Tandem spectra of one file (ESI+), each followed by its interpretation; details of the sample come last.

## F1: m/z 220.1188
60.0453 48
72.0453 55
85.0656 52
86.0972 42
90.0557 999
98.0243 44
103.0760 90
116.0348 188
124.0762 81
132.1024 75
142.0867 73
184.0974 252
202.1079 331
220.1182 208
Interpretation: [M+H]+ of pantothenic acid (C9H17NO5); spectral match. CC(C)(CO)C(O)C(=O)NCCC(=O)O. It comes off at 145 s.
Peaks: m/z 72.0453 C3H6NO+ | m/z 85.0656 C5H9O+ | m/z 86.0972 C5H12N+ | m/z 90.0557 C3H8NO2+ | m/z 98.0243 C4H4NO2+ | m/z 103.0760 C5H11O2+ (piece *C(O)C(C)(C)CO) | m/z 116.0348 C4H6NO3+ (piece *C(=O)NCCC(=O)O) | m/z 124.0762 C7H10NO+ | m/z 142.0867 C7H12NO2+ | m/z 184.0974 C9H14NO3+ | m/z 202.1079 C9H16NO4+ | m/z 220.1182 precursor

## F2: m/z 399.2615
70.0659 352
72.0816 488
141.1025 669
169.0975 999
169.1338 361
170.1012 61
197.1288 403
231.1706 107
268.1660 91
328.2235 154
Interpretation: Ion C19H35N4O5+, likely [M+H]+ of C19H34N4O5; structure open. It comes off at 167 s.
Peaks: m/z 70.0659 C4H8N+ | m/z 72.0816 C4H10N+ | m/z 141.1025 C7H13N2O+ | m/z 169.0975 C8H13N2O2+ | m/z 169.1338 C9H17N2O+ | m/z 197.1288 C10H17N2O2+ | m/z 231.1706 C11H23N2O3+ | m/z 268.1660 C13H22N3O3+ | m/z 328.2235 C16H30N3O4+
Possible structures for C19H34N4O5 [M+H]+ (probability): 0.10 CC(C)CC(NC(=O)C(NC(=O)C1CCCN1C(=O)C(C)N)C(C)C)C(=O)O (in silico) | 0.05 CCC(C)C(NC(=O)C(NC(=O)C1CCCN1C(=O)C(C)N)C(C)C)C(=O)O (in silico) | 0.85 not listed

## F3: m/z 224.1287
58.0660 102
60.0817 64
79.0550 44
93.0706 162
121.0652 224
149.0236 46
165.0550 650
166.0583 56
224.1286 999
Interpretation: The ion is C12H18NO3+. It comes off at 110 s.
Peaks: m/z 58.0660 C3H8N+ | m/z 60.0817 C3H10N+ | m/z 79.0550 C6H7+ | m/z 93.0706 C7H9+ | m/z 121.0652 C8H9O+ | m/z 165.0550 C9H9O3+ | m/z 224.1286 precursor

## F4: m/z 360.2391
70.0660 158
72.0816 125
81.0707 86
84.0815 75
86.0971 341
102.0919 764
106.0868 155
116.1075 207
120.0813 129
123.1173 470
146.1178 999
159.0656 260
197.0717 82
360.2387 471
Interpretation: Ion C18H34NO6+, likely [M+H]+ of C18H33NO6; structure open. It comes off at 167 s.
Peaks: m/z 70.0660 C4H8N+ | m/z 72.0816 C4H10N+ | m/z 81.0707 C6H9+ | m/z 84.0815 C5H10N+ | m/z 86.0971 C5H12N+ | m/z 102.0919 C5H12NO+ | m/z 106.0868 C4H12NO2+ | m/z 116.1075 C6H14NO+ | m/z 120.0813 C8H10N+ | m/z 123.1173 C9H15+ | m/z 146.1178 C7H16NO2+ | m/z 159.0656 C7H11O4+ | m/z 360.2387 precursor
Possible structures for C18H33NO6 [M+H]+ (probability): 0.04 COC(=O)CCC(=O)OC1CC(C)(C)N(OCC(C)(C)O)C(C)(C)C1 | 0.03 CC(C)(O)CON1C(C)(C)CC(OC(=O)CCCC(=O)O)CC1(C)C | 0.03 CC1(C)CC(O)CC(C)(C)N1CCOCCOC(=O)CCCC(=O)O (in silico) | 0.90 not listed

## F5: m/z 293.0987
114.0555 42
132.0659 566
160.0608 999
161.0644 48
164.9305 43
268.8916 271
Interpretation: [M+H]+, C10H16N2O8, O=C(O)CN(CCN(CC(=O)O)CC(=O)O)CC(=O)O, EDTA [level 2]. It comes off at 48 s.
Peaks: m/z 114.0555 C5H8NO2+ | m/z 132.0659 C5H10NO3+ | m/z 160.0608 C6H10NO4+ (piece *CCN(CC(=O)O)CC(=O)O)

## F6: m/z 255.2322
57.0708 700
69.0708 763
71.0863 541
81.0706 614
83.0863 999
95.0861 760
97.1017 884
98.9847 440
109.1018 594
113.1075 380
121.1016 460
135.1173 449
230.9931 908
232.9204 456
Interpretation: The ion is C16H31O2+. Possibly formed in the source. It comes off at 19 s.
Peaks: m/z 57.0708 C4H9+ | m/z 69.0708 C5H9+ | m/z 71.0863 C5H11+ | m/z 81.0706 C6H9+ | m/z 83.0863 C6H11+ | m/z 95.0861 C7H11+ | m/z 97.1017 C7H13+ | m/z 109.1018 C8H13+ | m/z 121.1016 C9H13+ | m/z 135.1173 C10H15+

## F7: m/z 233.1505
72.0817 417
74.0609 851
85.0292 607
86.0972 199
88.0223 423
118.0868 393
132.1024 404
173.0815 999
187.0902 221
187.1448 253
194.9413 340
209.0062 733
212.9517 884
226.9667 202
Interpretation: Ion C10H21N2O4+, likely [M+H]+ of C10H20N2O4; structure open. It comes off at 148 s.
Peaks: m/z 72.0817 C4H10N+ | m/z 74.0609 C3H8NO+ | m/z 85.0292 C4H5O2+ | m/z 86.0972 C5H12N+ | m/z 118.0868 C5H12NO2+ | m/z 132.1024 C6H14NO2+ | m/z 173.0815 C8H13O4+ | m/z 187.1448 C9H19N2O2+

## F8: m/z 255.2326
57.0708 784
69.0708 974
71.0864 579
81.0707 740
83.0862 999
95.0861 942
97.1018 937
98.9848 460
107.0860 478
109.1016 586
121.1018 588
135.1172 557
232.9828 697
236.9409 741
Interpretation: The ion is C16H31O2+. Possibly formed in the source. It comes off at 89 s.
Peaks: m/z 57.0708 C4H9+ | m/z 69.0708 C5H9+ | m/z 71.0864 C5H11+ | m/z 81.0707 C6H9+ | m/z 83.0862 C6H11+ | m/z 95.0861 C7H11+ | m/z 97.1018 C7H13+ | m/z 107.0860 C8H11+ | m/z 109.1016 C8H13+ | m/z 121.1018 C9H13+ | m/z 135.1172 C10H15+

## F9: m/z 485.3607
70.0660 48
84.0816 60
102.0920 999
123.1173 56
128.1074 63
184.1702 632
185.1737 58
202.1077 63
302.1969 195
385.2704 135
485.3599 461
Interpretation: Ion C26H49N2O6+, likely [M+H]+ of C26H48N2O6; structure open. Likely class: Piperidines. It comes off at 147 s.
Peaks: m/z 70.0660 C4H8N+ | m/z 84.0816 C5H10N+ | m/z 102.0920 C5H12NO+ | m/z 123.1173 C9H15+ | m/z 128.1074 C7H14NO+ | m/z 184.1702 C11H22NO+ | m/z 202.1077 C9H16NO4+ | m/z 302.1969 C15H28NO5+ | m/z 385.2704 C20H37N2O5+ | m/z 485.3599 precursor
Possible structures for C26H48N2O6 [M+H]+ (probability): 0.49 CC1(C)CC(OC(=O)CCC(=O)OC2CC(C)(C)N(CCO)C(C)(C)C2)CC(C)(C)N1CCO | 0.05 CCON1C(C)(C)CC(OC(=O)CCC(=O)OC2CC(C)(C)N(OCC)C(C)(C)C2)CC1(C)C | 0.46 not listed

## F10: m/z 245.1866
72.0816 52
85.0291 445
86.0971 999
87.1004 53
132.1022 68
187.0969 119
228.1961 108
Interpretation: Formula C12H24N2O3, ion [M+H]+. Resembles Leucylleucine (CC(C)CC(N)C(=O)NC(CC(C)C)C(=O)O) but not peak for peak; possibly an isomer. The isomer H-Leu-Ile-OH (CCC(C)C(NC(=O)C(N)CC(C)C)C(=O)O) fits about as well. It comes off at 162 s.
Peaks: m/z 72.0816 C4H10N+ | m/z 86.0971 C5H12N+ | m/z 132.1022 C6H14NO2+

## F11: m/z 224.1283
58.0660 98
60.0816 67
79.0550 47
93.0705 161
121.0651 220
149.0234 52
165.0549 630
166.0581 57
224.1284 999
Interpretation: The ion is C12H18NO3+. It comes off at 14 s.
Peaks: m/z 58.0660 C3H8N+ | m/z 60.0816 C3H10N+ | m/z 79.0550 C6H7+ | m/z 93.0705 C7H9+ | m/z 121.0651 C8H9O+ | m/z 165.0549 C9H9O3+ | m/z 224.1284 precursor

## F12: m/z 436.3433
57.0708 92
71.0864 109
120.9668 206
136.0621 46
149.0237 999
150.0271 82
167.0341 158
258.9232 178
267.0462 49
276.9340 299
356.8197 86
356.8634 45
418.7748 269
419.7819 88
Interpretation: Ion C26H46NO4+, likely [M+NH4]+ of C26H42O4; structure open. Likely class: Benzene and substituted derivatives. It comes off at 52 s.
Peaks: m/z 57.0708 C4H9+ | m/z 71.0864 C5H11+ | m/z 149.0237 C8H5O3+ | m/z 167.0341 C8H7O4+

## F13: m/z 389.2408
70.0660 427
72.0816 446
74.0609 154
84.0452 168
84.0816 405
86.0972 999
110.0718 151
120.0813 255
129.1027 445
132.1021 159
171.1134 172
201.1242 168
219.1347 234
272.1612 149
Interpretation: Ion C17H33N4O6+, likely [M+H]+ of C17H32N4O6; structure open. Likely class: Polypeptides. It comes off at 153 s.
Peaks: m/z 70.0660 C4H8N+ | m/z 72.0816 C4H10N+ | m/z 74.0609 C3H8NO+ | m/z 84.0452 C4H6NO+ | m/z 84.0816 C5H10N+ | m/z 86.0972 C5H12N+ | m/z 110.0718 C5H8N3+ | m/z 120.0813 C8H10N+ | m/z 129.1027 C6H13N2O+ | m/z 132.1021 C6H14NO2+ | m/z 171.1134 C8H15N2O2+ | m/z 201.1242 C9H17N2O3+ | m/z 219.1347 C9H19N2O4+ | m/z 272.1612 C12H22N3O4+

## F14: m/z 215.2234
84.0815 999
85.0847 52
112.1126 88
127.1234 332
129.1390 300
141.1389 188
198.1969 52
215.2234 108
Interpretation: Ion C11H27N4+, likely [M+H]+ of C11H26N4; structure open. It comes off at 33 s.
Peaks: m/z 84.0815 C5H10N+ | m/z 112.1126 C7H14N+ | m/z 127.1234 C7H15N2+ | m/z 129.1390 C7H17N2+ | m/z 141.1389 C8H17N2+ | m/z 198.1969 C11H24N3+ | m/z 215.2234 precursor
Possible structures for C11H26N4 [M+H]+ (probability): 0.23 C=NCCCNCCCCNCCCN | 0.06 1,4,8,12-tetrazacyclopentadecane, C1CNCCCNCCNCCCNC1 | 0.04 1,4,7,11-tetrazacyclopentadecane, C1CCNCCNCCNCCCNC1 | 0.67 not listed

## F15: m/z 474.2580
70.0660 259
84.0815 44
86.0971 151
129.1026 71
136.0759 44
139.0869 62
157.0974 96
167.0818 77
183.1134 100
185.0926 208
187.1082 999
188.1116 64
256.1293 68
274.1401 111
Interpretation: Ion C20H36N5O8+, likely [M+H]+ of C20H35N5O8; structure open. It comes off at 149 s.
Peaks: m/z 70.0660 C4H8N+ | m/z 84.0815 C5H10N+ | m/z 86.0971 C5H12N+ | m/z 129.1026 C6H13N2O+ | m/z 136.0759 C8H10NO+ | m/z 139.0869 C7H11N2O+ | m/z 157.0974 C7H13N2O2+ | m/z 167.0818 C8H11N2O2+ | m/z 183.1134 C9H15N2O2+ | m/z 185.0926 C8H13N2O3+ | m/z 187.1082 C8H15N2O3+ | m/z 274.1401 C11H20N3O5+

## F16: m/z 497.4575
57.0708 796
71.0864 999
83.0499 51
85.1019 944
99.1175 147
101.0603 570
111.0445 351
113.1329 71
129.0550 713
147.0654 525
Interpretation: Formula C31H60O4 ([M+H]+), rings plus double bonds: 2. No structure assigned. It comes off at 4 s.
Peaks: m/z 57.0708 C4H9+ | m/z 71.0864 C5H11+ | m/z 83.0499 C5H7O+ | m/z 85.1019 C6H13+ | m/z 99.1175 C7H15+ | m/z 101.0603 C5H9O2+ | m/z 111.0445 C6H7O2+ | m/z 113.1329 C8H17+ | m/z 129.0550 C6H9O3+ | m/z 147.0654 C6H11O4+

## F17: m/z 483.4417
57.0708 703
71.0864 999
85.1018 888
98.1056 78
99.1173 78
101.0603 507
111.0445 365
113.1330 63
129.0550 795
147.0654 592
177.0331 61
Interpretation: The ion is C30H59O4+. It comes off at 7 s.
Peaks: m/z 57.0708 C4H9+ | m/z 71.0864 C5H11+ | m/z 85.1018 C6H13+ | m/z 99.1173 C7H15+ | m/z 101.0603 C5H9O2+ | m/z 111.0445 C6H7O2+ | m/z 113.1330 C8H17+ | m/z 129.0550 C6H9O3+ | m/z 147.0654 C6H11O4+

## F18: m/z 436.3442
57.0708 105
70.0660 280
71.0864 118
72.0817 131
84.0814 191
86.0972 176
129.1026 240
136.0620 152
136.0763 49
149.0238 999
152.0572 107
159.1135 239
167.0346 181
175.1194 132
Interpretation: The ion is C26H46NO4+. Likely class: Benzene and substituted derivatives. It comes off at 141 s.
Peaks: m/z 57.0708 C4H9+ | m/z 71.0864 C5H11+ | m/z 149.0238 C8H5O3+ | m/z 167.0346 C8H7O4+

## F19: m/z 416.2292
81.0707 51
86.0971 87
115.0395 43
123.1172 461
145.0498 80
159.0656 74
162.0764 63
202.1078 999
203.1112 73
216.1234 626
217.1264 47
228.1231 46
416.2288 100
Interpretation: Ion C20H34NO8+, likely [M+H]+ of C20H33NO8; structure open. It comes off at 168 s.
Peaks: m/z 81.0707 C6H9+ | m/z 86.0971 C5H12N+ | m/z 115.0395 C5H7O3+ | m/z 123.1172 C9H15+ | m/z 145.0498 C6H9O4+ | m/z 159.0656 C7H11O4+ | m/z 162.0764 C6H12NO4+ | m/z 202.1078 C9H16NO4+ | m/z 216.1234 C10H18NO4+ | m/z 416.2288 precursor

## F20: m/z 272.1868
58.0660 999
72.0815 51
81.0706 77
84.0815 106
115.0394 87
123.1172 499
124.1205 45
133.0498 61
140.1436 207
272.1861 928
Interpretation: Ion C14H26NO4+, likely [M+H]+ of C14H25NO4; structure open. Likely class: Fatty Acyls. It comes off at 165 s.
Peaks: m/z 58.0660 C3H8N+ | m/z 72.0815 C4H10N+ | m/z 81.0706 C6H9+ | m/z 84.0815 C5H10N+ | m/z 115.0394 C5H7O3+ | m/z 123.1172 C9H15+ | m/z 133.0498 C5H9O4+ | m/z 140.1436 C9H18N+ | m/z 272.1861 precursor
Possible structures for C14H25NO4 [M+H]+ (probability): 0.25 COC(=O)CCC(=O)OC1CC(C)(C)NC(C)(C)C1 | 0.23 CC1(C)CC(OC(=O)CCCC(=O)O)CC(C)(C)N1 | 0.04 CC(CC(=O)OC1CC(C)(C)NC(C)(C)C1)C(=O)O | 0.48 not listed

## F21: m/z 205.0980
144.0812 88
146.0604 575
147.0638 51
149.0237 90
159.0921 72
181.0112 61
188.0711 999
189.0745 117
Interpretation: Tryptophan, C11H12N2O2, [M+H]+, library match (level 2). SMILES NC(Cc1c[nH]c2ccccc12)C(=O)O Ambiguous: O=C(O)CNCc1c[nH]c2ccccc12 fits too. It comes off at 154 s.
Peaks: m/z 144.0812 C10H10N+ | m/z 146.0604 C9H8NO+ | m/z 159.0921 C10H11N2+ | m/z 188.0711 C11H10NO2+

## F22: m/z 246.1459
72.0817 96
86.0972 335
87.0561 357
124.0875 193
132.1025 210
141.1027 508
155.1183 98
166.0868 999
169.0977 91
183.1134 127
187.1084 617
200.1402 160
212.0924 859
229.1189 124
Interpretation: Ion C10H20N3O4+, likely [M+H]+ of C10H19N3O4; structure open. It comes off at 144 s.
Peaks: m/z 72.0817 C4H10N+ | m/z 86.0972 C5H12N+ | m/z 87.0561 C3H7N2O+ | m/z 124.0875 C6H10N3+ | m/z 132.1025 C6H14NO2+ | m/z 141.1027 C7H13N2O+ | m/z 155.1183 C8H15N2O+ | m/z 166.0868 C9H12NO2+ | m/z 169.0977 C8H13N2O2+ | m/z 183.1134 C9H15N2O2+ | m/z 187.1084 C8H15N2O3+ | m/z 200.1402 C9H18N3O2+ | m/z 229.1189 C10H17N2O4+

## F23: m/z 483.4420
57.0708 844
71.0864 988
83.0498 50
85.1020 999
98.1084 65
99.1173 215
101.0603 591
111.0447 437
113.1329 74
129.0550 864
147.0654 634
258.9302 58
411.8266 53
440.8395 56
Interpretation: Ion C30H59O4+, likely [M+H]+ of C30H58O4; structure open. It comes off at 29 s.
Peaks: m/z 57.0708 C4H9+ | m/z 71.0864 C5H11+ | m/z 83.0498 C5H7O+ | m/z 85.1020 C6H13+ | m/z 99.1173 C7H15+ | m/z 101.0603 C5H9O2+ | m/z 111.0447 C6H7O2+ | m/z 113.1329 C8H17+ | m/z 129.0550 C6H9O3+ | m/z 147.0654 C6H11O4+
Possible structures for C30H58O4 [M+H]+ (probability): 0.24 bis(10-methylundecyl) hexanedioate, CC(C)CCCCCCCCCOC(=O)CCCCC(=O)OCCCCCCCCCC(C)C | 0.09 didodecyl hexanedioate, CCCCCCCCCCCCOC(=O)CCCCC(=O)OCCCCCCCCCCCC | 0.05 bis(2-ethyldecyl) hexanedioate, CCCCCCCCC(CC)COC(=O)CCCCC(=O)OCC(CC)CCCCCCCC | 0.04 bis(2-butyloctyl) hexanedioate, CCCCCCC(CCCC)COC(=O)CCCCC(=O)OCC(CCCC)CCCCCC | 0.58 not listed

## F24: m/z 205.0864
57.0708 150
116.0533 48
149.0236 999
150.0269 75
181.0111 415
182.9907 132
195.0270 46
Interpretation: The ion is C12H13O3+. It comes off at 12 s.
Peaks: m/z 57.0708 C4H9+ | m/z 149.0236 C8H5O3+

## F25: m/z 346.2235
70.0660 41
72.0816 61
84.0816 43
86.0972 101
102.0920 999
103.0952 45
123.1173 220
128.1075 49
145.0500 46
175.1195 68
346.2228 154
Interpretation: Ion C17H32NO6+, likely [M+H]+ of C17H31NO6; structure open. It comes off at 152 s.
Peaks: m/z 70.0660 C4H8N+ | m/z 72.0816 C4H10N+ | m/z 84.0816 C5H10N+ | m/z 86.0972 C5H12N+ | m/z 102.0920 C5H12NO+ | m/z 123.1173 C9H15+ | m/z 128.1075 C7H14NO+ | m/z 145.0500 C6H9O4+ | m/z 346.2228 precursor
Possible structures for C17H31NO6 [M+H]+ (probability): 0.16 CC1(C)CC(OC(=O)CCC(=O)OCCO)CC(C)(C)N1CCO (in silico) | 0.05 CC1(C)CC(OCCOC(=O)CCC(=O)O)CC(C)(C)N1CCO (in silico) | 0.79 not listed

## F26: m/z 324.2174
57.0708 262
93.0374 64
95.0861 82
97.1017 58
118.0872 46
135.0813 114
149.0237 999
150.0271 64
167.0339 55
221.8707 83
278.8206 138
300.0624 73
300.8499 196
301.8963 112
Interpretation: Ion C18H30NO4+, likely [M+NH4]+ of C18H26O4; structure open. It comes off at 4 s.
Peaks: m/z 57.0708 C4H9+ | m/z 95.0861 C7H11+ | m/z 97.1017 C7H13+ | m/z 135.0813 C9H11O+ | m/z 149.0237 C8H5O3+ | m/z 167.0339 C8H7O4+
Possible structures for C18H26O4 [M+NH4]+ (probability): 0.06 Decyl hydrogen phthalate, CCCCCCCCCCOC(=O)c1ccccc1C(=O)O | 0.05 Dipentyl phthalate, CCCCCOC(=O)c1ccccc1C(=O)OCCCCC | 0.03 Monoisodecyl phthalate, CC(C)CCCCCCCOC(=O)c1ccccc1C(=O)O | 0.86 not listed

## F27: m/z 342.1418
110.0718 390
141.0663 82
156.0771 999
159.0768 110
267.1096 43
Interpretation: Ion C13H20N5O6+, likely [M+H]+ of C13H19N5O6; structure open. It comes off at 93 s.
Peaks: m/z 110.0718 C5H8N3+ | m/z 141.0663 C6H9N2O2+ | m/z 156.0771 C6H10N3O2+ | m/z 159.0768 C6H11N2O3+ | m/z 267.1096 C11H15N4O4+
Possible structures for C13H19N5O6 [M+H]+ (probability): 0.46 NCC(=O)NC(CCC(=O)O)C(=O)NC(Cc1cnc[nH]1)C(=O)O | 0.54 not listed

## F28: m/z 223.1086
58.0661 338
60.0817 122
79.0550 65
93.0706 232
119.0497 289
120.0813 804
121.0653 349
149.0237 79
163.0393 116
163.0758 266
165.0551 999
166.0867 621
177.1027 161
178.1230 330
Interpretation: Tentative: Glycyl-L-phenylalanine (C11H14N2O3, [M+H]+), NCC(=O)NC(Cc1ccccc1)C(=O)O, or a close isomer. It comes off at 155 s.
Peaks: m/z 58.0661 C3H8N+ | m/z 60.0817 C3H10N+ | m/z 79.0550 C6H7+ | m/z 93.0706 C7H9+ | m/z 119.0497 C8H7O+ | m/z 120.0813 C8H10N+ | m/z 121.0653 C8H9O+ | m/z 163.0393 C9H7O3+ | m/z 165.0551 C9H9O3+ | m/z 166.0867 C9H12NO2+ | m/z 177.1027 C10H13N2O+

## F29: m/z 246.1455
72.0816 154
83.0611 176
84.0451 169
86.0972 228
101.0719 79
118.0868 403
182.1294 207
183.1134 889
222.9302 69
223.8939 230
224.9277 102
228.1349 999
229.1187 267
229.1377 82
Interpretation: Ion C10H20N3O4+, likely [M+H]+ of C10H19N3O4; structure open. It comes off at 73 s.
Peaks: m/z 72.0816 C4H10N+ | m/z 83.0611 C4H7N2+ | m/z 84.0451 C4H6NO+ | m/z 86.0972 C5H12N+ | m/z 101.0719 C4H9N2O+ | m/z 118.0868 C5H12NO2+ | m/z 182.1294 C9H16N3O+ | m/z 183.1134 C9H15N2O2+ | m/z 228.1349 C10H18N3O3+ | m/z 229.1187 C10H17N2O4+
Possible structures for C10H19N3O4 [M+H]+ (probability): 0.45 Glutaminyl-Valine, CC(C)C(NC(=O)C(N)CCC(N)=O)C(=O)O | 0.55 not listed

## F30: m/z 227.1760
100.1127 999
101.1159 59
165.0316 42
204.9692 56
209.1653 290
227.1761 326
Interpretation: The ion is C12H23N2O2+. It comes off at 161 s.
Peaks: m/z 100.1127 C6H14N+ | m/z 209.1653 C12H21N2O+ | m/z 227.1761 precursor

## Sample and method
Organism or sample type: Mus musculus
Acquired on: Q Exactive Plus
Study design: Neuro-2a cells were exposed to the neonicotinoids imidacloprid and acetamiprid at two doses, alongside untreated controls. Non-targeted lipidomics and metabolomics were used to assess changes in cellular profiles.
This injection: material: cells; strain: Neuro-2a; treatment: acetamiprid
Title: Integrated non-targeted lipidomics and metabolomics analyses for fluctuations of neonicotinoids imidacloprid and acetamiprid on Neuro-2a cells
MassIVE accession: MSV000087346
